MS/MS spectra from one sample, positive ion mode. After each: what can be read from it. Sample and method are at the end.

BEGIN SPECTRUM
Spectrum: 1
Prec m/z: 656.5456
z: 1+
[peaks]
236.150:9999 C10H22NO5+|446.348:9628 C24H48NO6+|428.338:2946 C24H46NO5+|144.102:1293 C7H14NO2+|656.546:763 C38H74NO7+ precursor|
418.316:674 C22H44NO6+|447.352:611|162.113:484 C7H16NO3+
END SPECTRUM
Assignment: Fragments are those of a DGTS or DGTA betaine lipid. Mass fits DGTS 28:0, C38H73NO7, as [M+H]+. tR 1345 s.

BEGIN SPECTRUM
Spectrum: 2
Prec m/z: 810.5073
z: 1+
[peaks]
91.054:9999 C7H7+|131.086:8715 C10H11+|117.070:6821 C9H9+|119.086:5810 C9H11+|184.074:5742 C5H15NO4P+|
93.070:5649 C7H9+|105.070:5610 C8H9+|79.054:5288 C6H7+|145.102:4672 C11H13+|95.085:3986 C7H11+|
133.101:3642 C10H13+|129.070:3542 C10H9+|81.070:3244 C6H9+|107.086:2978 C8H11+|159.117:2856 C12H15+|
143.086:2440 C11H11+|157.101:2031 C12H13+|121.101:1981 C9H13+|171.117:1921 C13H15+|147.117:1905 C11H15+|
173.133:1517 C13H17+|201.164:1479 C15H21+|385.276:1391 C28H35N+•|109.101:1384 C8H13+|169.100:1333 C13H13+|
115.054:1286 C9H7+|161.132:1252 C12H17+|354.282:1246|141.070:971 C11H9+|97.065:915 C6H9O+|
135.116:834 C10H15+|206.066:815|183.116:802 C14H15+|328.265:753|185.131:748|
155.085:718 C12H11+
END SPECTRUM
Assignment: Ion formula C47H73NO8P+; adduct and structure open. Class: Glycerophospholipids. tR 1322 s.

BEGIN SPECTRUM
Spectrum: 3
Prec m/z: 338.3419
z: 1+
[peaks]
83.085:9999 C6H11+|338.341:9547 C22H44NO+ precursor|97.101:9113 C7H13+|135.117:7590 C10H15+|69.070:5596 C5H9+|
121.101:5411 C9H13+|109.101:5248 C8H13+|95.085:5246 C7H11+|149.133:5243 C11H17+|111.117:4872 C8H15+|
114.091:4777 C6H12NO+|303.305:4519 C22H39+ loss of H2O + NH3|81.070:4467 C6H9+|321.316:4244 C22H41O+ loss of NH3|100.075:4119 C5H10NO+|
111.080:3268 C7H11O+|139.112:3126 C9H15O+|163.148:3112 C12H19+|71.085:3011 C5H11+|128.107:2927 C7H14NO+|
97.064:2750 C6H9O+|107.086:2239 C8H11+|142.123:2238 C8H16NO+|123.117:2207 C9H15+|85.102:2092 C6H13+|
125.097:1993|57.070:1840 C4H9+|156.139:1734 C9H18NO+|86.060:1627 C4H8NO+|153.128:1555 C10H17O+|
219.212:1269|67.054:1243 C5H7+|191.180:1240|125.133:1222 C9H17+|233.229:1192|
137.133:1188 C10H17+
END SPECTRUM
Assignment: [M+H]+ of FA 22:1 amide, C22H43NO; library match, given at the level the spectrum supports. The chain is known only by its carbons and double bonds. Class: fatty acid amide. tR 1348 s.

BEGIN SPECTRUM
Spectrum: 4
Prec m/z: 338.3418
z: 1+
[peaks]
97.101:9999 C7H13+|83.085:8500 C6H11+|69.070:5717 C5H9+|135.117:5717 C10H15+|114.091:5424 C6H12NO+|
95.085:5380 C7H11+|111.117:5141 C8H15+|121.101:4582 C9H13+|338.342:4467 C22H44NO+ precursor|149.133:4411 C11H17+|
109.101:4406 C8H13+|81.070:4199 C6H9+|100.076:3969 C5H10NO+|303.305:3955 C22H39+ loss of H2O + NH3|128.107:3527 C7H14NO+|
71.085:3393 C5H11+|111.080:3169 C7H11O+|125.096:2905 C8H13O+|321.315:2776 C22H41O+ loss of NH3|85.101:2715 C6H13+|
97.065:2656 C6H9O+|163.148:2622 C12H19+|123.117:2551 C9H15+|107.086:2536 C8H11+|139.112:2173 C9H15O+|
57.070:2145 C4H9+|142.123:2054 C8H16NO+|93.070:1739 C7H9+|177.164:1733 C13H21+|153.128:1588 C10H17O+|
125.132:1467 C9H17+|86.060:1383 C4H8NO+|156.138:1304 C9H18NO+|67.054:1213 C5H7+|191.180:1208|
137.133:1174 C10H17+
END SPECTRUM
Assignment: C22H43NO, seen as [M+H]+: FA 22:1 amide. Compound class: fatty acid amide. tR 1329 s.

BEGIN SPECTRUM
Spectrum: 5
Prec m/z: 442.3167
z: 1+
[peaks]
117.055:9999 C5H9O3+|121.065:1337 C8H9O+|247.206:1291 C17H27O+|71.085:1260 C5H11+|85.101:1076 C6H13+|
165.091:812 C10H13O2+|87.044:717 C4H7O2+|59.049:701 C3H7O+|291.232:605 C19H31O2+|135.081:427 C9H11O+
END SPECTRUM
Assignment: Ion formula C24H44NO6+; adduct and structure open. Class: Phenol ethers. tR 1225 s.

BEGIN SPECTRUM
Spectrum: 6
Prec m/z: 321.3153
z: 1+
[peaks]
321.315:9999 C22H41O+ precursor|97.101:6132 C7H13+|83.085:5712 C6H11+|95.085:5200 C7H11+|69.070:4106 C5H9+|
109.101:3889 C8H13+|81.070:3654 C6H9+|111.117:2905 C8H15+|303.305:2705 C22H39+ loss of H2O|135.117:2218 C10H15+|
123.117:2202 C9H15+|121.101:2066 C9H13+|149.133:1394 C11H17+|111.081:1254 C7H11O+|71.085:1222 C5H11+|
97.065:1180 C6H9O+|67.054:1124 C5H7+|85.101:1074 C6H13+|107.086:908 C8H11+|137.133:898 C10H17+|
163.148:882 C12H19+|304.308:831|93.070:802 C7H9+|57.070:762 C4H9+|125.096:694 C8H13O+|
125.133:674 C9H17+|55.054:653 C4H7+|98.104:529|151.148:514 C11H19+|85.065:481 C5H9O+|
177.164:455 C13H21+|99.080:443 C6H11O+|139.112:436 C9H15O+|113.096:377 C7H13O+|84.089:369|
96.089:354
END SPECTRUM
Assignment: Ion formula C22H41O+; adduct and structure open. Class: Fatty Acyls. tR 1329 s.

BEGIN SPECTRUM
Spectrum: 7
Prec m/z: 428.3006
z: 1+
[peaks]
117.055:9999 C5H9O3+|121.065:1463 C8H9O+|233.191:1429|87.044:1052 C4H7O2+|165.092:1025 C10H13O2+|
277.219:874|384.059:863
END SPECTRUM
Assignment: C23H42NO6+; most likely C23H38O6 as [M+NH4]+. No structure assigned. Class: Benzene and substituted derivatives. tR 1190 s.
Ranked candidates for C23H38O6 [M+NH4]+: COC(=O)COCCOCCOCCOc1ccc(C(C)(C)CC(C)(C)C)cc1 (in silico): 0.17; not listed: 0.83

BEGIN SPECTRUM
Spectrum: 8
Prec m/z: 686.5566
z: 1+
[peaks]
458.348:9999 C25H48NO6+|104.107:7449 C5H14NO+|192.123:6387 C8H18NO4+|495.456:5000|95.085:2862 C7H11+|
211.206:2581 C14H27O+|459.352:2569|109.101:2335 C8H13+|71.085:2280 C5H11+|255.232:1949 C16H31O2+|
72.081:1607 C4H10N+|160.097:1536 C7H14NO3+|85.101:1512 C6H13+|496.460:1507|81.070:1465 C6H9+|
123.117:1187 C9H15+|598.567:1052|83.086:971 C6H11+|111.117:955 C8H15+|57.070:891 C4H9+|
69.070:868 C5H9+|97.101:827 C7H13+|137.133:696 C10H17+|495.384:570|67.054:567 C5H7+|
60.081:554 C3H10N+|132.103:520 C6H14NO2+|212.210:479|313.241:475|599.568:448|
256.237:426
END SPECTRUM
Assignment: Ion formula C39H76NO8+; adduct and structure open. tR 1240 s.

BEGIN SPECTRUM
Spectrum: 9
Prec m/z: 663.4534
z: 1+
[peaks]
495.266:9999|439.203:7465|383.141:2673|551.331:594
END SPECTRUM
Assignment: No confident match or formula. tR 1368 s.

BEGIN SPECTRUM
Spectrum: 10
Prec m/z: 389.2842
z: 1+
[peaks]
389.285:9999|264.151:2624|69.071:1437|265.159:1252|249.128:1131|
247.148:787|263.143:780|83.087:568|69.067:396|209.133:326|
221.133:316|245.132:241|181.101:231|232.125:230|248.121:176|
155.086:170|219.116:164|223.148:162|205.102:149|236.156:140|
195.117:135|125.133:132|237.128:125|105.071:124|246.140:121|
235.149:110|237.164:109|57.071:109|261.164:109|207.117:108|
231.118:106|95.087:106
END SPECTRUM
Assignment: Unassigned. tR 1362 s.

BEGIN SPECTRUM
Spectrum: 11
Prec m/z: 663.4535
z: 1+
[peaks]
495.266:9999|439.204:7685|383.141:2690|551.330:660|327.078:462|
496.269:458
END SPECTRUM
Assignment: Unassigned. tR 1376 s.

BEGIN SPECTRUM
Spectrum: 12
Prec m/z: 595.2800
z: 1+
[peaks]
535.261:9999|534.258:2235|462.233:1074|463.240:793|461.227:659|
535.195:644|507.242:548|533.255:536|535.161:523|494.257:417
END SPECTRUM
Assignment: No confident match or formula. tR 1268 s.

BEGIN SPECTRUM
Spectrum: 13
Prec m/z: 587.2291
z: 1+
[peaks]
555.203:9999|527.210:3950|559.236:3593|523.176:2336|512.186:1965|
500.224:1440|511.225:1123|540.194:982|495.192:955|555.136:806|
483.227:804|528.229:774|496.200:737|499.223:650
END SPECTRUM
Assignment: No confident match or formula. tR 1366 s.

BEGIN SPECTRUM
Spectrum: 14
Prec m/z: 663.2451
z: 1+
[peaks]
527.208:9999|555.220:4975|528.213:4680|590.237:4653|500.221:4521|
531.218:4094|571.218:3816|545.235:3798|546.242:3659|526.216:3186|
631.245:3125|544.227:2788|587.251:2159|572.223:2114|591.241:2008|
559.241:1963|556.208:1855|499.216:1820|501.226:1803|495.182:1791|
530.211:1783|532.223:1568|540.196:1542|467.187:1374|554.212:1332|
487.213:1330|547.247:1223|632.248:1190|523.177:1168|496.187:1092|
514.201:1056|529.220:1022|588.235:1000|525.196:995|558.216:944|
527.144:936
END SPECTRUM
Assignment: Not annotated. tR 1268 s.

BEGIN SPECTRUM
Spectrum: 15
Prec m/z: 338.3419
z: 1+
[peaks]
338.342:9999 C22H44NO+ precursor|97.101:710 C7H13+|83.085:672 C6H11+|135.117:481 C10H15+|303.304:443 C22H39+ loss of H2O + NH3|
149.132:412 C11H17+|95.085:406 C7H11+|114.091:404 C6H12NO+|121.101:396 C9H13+|69.070:386 C5H9+|
111.116:382 C8H15+|321.315:355 C22H41O+ loss of NH3|109.101:295 C8H13+|81.070:285 C6H9+|100.076:254 C5H10NO+|
71.085:240 C5H11+|85.101:240 C6H13+|128.107:230 C7H14NO+|163.148:227 C12H19+|142.122:222 C8H16NO+|
97.065:209 C6H9O+|125.095:197 C8H13O+|107.085:184 C8H11+|86.060:180 C4H8NO+|111.081:177 C7H11O+|
123.117:172 C9H15+|139.111:155|93.070:138 C7H9+|153.127:123 C10H17O+|156.138:92 C9H18NO+|
67.054:91 C5H7+|262.824:85|72.080:83|172.185:79|172.914:78|
240.231:77
END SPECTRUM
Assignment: [M+H]+ of FA 22:1 amide, C22H43NO; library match, given at the level the spectrum supports. Compound class: fatty acid amide. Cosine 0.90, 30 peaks. tR 1363 s.

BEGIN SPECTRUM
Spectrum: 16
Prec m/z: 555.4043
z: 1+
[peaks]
133.101:9999 C10H13+|135.117:9081 C10H15+|121.101:9052 C9H13+|145.101:8505 C11H13+|95.085:8036 C7H11+|
147.117:7948 C11H15+|131.086:7612 C10H11+|81.070:7499 C6H9+|93.070:6415 C7H9+|463.358:6367|
213.164:6225 C16H21+|119.086:6196 C9H11+|173.133:6113 C13H17+|187.148:5776 C14H19+|159.117:5771 C12H15+|
171.117:5400 C13H15+|185.133:5131 C14H17+|105.070:5068 C8H9+|215.180:4843 C16H23+|201.164:4763 C15H21+|
161.133:4709 C12H17+|109.101:4707 C8H13+|199.148:4514 C15H19+|107.085:4397 C8H11+|211.148:4216 C16H19+|
91.054:4165 C7H7+|149.133:4106 C11H17+|231.174:3947|157.101:3838 C12H13+|79.054:3772 C6H7+|
67.054:3693 C5H7+|183.117:3613 C14H15+|229.159:3442|197.133:3383 C15H17+|189.164:3354 C14H21+|
227.180:3340 C17H23+
END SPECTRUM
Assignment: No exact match. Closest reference: Alisol F 24-acetate, CC(=O)OC(C1CC(C)C2=C3CC(O)C4C5(C)CCC(=O)C(C)(C)C5CCC4(C)C3(C)CC2O1)C(C)(C)O ([M+H-H2O]+ 513.3575), shifted by +42.0470 (+C3H6). That gives C35H55O5+. The link is tentative. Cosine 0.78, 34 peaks. tR 1276 s.

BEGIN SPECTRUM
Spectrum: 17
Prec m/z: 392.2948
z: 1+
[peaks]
392.295:9999 C27H38NO+ precursor|336.233:8930 C23H30NO+ loss of C4H8|280.170:7865 C19H22NO+|337.236:1129|281.173:791|
173.120:641|335.224:442
END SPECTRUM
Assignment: C27H38NO+; most likely C27H37NO as [M+H]+. No structure assigned. tR 1303 s.

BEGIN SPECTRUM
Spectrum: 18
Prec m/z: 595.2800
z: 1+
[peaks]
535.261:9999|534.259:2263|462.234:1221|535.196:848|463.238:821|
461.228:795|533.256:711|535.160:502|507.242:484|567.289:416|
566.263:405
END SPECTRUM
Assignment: No confident match or formula. tR 1266 s.

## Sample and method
Source given for the study: environmental samples
MS platform: Q Exactive
Preparation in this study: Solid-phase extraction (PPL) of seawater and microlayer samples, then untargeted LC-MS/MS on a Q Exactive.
Sample metadata: extract: solid-phase extraction (PPL); material: total organic matter; setting: seaspray mesocosm
Title: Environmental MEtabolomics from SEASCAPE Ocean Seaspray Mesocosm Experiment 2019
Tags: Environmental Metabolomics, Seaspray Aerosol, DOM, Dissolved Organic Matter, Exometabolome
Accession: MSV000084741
